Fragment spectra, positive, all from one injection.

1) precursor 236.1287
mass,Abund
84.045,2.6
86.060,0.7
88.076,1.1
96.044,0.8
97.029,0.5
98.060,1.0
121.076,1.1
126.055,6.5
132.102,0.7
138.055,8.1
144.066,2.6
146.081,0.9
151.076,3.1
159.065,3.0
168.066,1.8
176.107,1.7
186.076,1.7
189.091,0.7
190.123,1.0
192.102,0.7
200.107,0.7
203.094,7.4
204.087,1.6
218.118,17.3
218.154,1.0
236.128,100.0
Composition C13H18NO3+; not identified further. (p = 0.99). Retention time: 0.6 min.
Peak assignments: 236.128 C13H18NO3+ precursor | 218.118 C13H16NO2+ (H2O lost) | 203.094 C12H13NO2+• | 192.102 C11H14NO2+ (C2H4O lost) | 190.123 C12H16NO+ (CH2O2 lost) | 189.091 C12H13O2+ (CH5NO lost) | 176.107 C11H14NO+ (C2H4O2 lost) | 168.066 C8H10NO3+ (C5H8 lost) | 151.076 C9H11O2+ (C4H7NO lost) | 146.081 C6H12NO3+ (C7H6 lost) | 144.066 C6H10NO3+ (C7H8 lost) | 138.055 C7H8NO2+ (C6H10O lost) | 126.055 C6H8NO2+ | 98.060 C5H8NO+ | 96.044 C5H6NO+ | 88.076 C4H10NO+ | 84.045 C4H6NO+

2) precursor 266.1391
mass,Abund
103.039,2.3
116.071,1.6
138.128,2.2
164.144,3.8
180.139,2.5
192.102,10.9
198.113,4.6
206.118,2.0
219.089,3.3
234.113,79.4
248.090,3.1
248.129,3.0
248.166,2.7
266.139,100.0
Best ion formula, uncertain: C14H20NO4+. (p = 0.64). Retention time: 0.7 min.
Peak assignments: 266.139 C14H20NO4+ precursor | 234.113 C13H16NO3+ (CH4O lost) | 198.113 C10H16NO3+ (C4H4O lost) | 192.102 C11H14NO2+ (C3H6O2 lost) | 164.144 C11H18N+

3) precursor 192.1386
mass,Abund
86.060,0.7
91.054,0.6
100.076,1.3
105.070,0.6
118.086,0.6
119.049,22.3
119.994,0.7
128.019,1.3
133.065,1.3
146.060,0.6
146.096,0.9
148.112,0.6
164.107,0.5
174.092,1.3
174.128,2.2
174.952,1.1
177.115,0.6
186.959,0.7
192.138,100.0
Composition C12H18NO+; not identified further. Likely class: Benzene and substituted derivatives. (p = 1.00). Retention time: 0.7 min.
Peak assignments: 192.138 C12H18NO+ precursor | 174.128 C12H16N+ (H2O lost) | 146.096 C10H12N+ (C2H6O lost) | 133.065 C9H9O+ (C3H9N lost) | 119.049 C8H7O+ (C4H11N lost) | 100.076 C5H10NO+ (C7H8 lost)

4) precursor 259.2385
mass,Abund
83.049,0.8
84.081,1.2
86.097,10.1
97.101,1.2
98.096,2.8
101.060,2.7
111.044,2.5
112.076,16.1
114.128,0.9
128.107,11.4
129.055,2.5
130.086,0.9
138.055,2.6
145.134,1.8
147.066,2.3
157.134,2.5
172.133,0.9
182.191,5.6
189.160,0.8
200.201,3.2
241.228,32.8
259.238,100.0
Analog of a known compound (CC(=O)NCCCCCNC(C)CO); mass difference +56.0626, +C4H8. Formula C14H30N2O2, [M+H]+. The formula is firmer than the structure. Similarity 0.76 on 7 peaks. Retention time: 0.7 min.
Peak assignments: 259.238 C14H31N2O2+ precursor | 241.228 C14H29N2O+ (H2O lost) | 200.201 C12H26NO+ (C2H5NO lost) | 182.191 C12H24N+ (C2H7NO2 lost) | 145.134 C7H17N2O+ | 128.107 C7H14NO+ | 86.097 C5H12N+ | 84.081 C5H10N+

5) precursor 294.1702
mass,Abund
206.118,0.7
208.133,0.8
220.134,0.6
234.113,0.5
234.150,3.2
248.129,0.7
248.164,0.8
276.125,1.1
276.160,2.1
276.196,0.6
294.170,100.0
Composition C16H24NO4+; not identified further. (p = 0.96). Retention time: 0.7 min.
Peak assignments: 294.170 C16H24NO4+ precursor | 276.160 C16H22NO3+ (H2O lost) | 248.164 C15H22NO2+ (CH2O2 lost) | 248.129 C14H18NO3+ (C2H6O lost) | 234.150 C14H20NO2+ (C2H4O2 lost) | 234.113 C13H16NO3+ (C3H8O lost) | 220.134 C13H18NO2+ (C3H6O2 lost) | 208.133 C12H18NO2+ (C4H6O2 lost) | 206.118 C12H16NO2+ (C4H8O2 lost)

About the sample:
Source given for the study: environmental samples
Mass spectrometer: Q Exactive
Study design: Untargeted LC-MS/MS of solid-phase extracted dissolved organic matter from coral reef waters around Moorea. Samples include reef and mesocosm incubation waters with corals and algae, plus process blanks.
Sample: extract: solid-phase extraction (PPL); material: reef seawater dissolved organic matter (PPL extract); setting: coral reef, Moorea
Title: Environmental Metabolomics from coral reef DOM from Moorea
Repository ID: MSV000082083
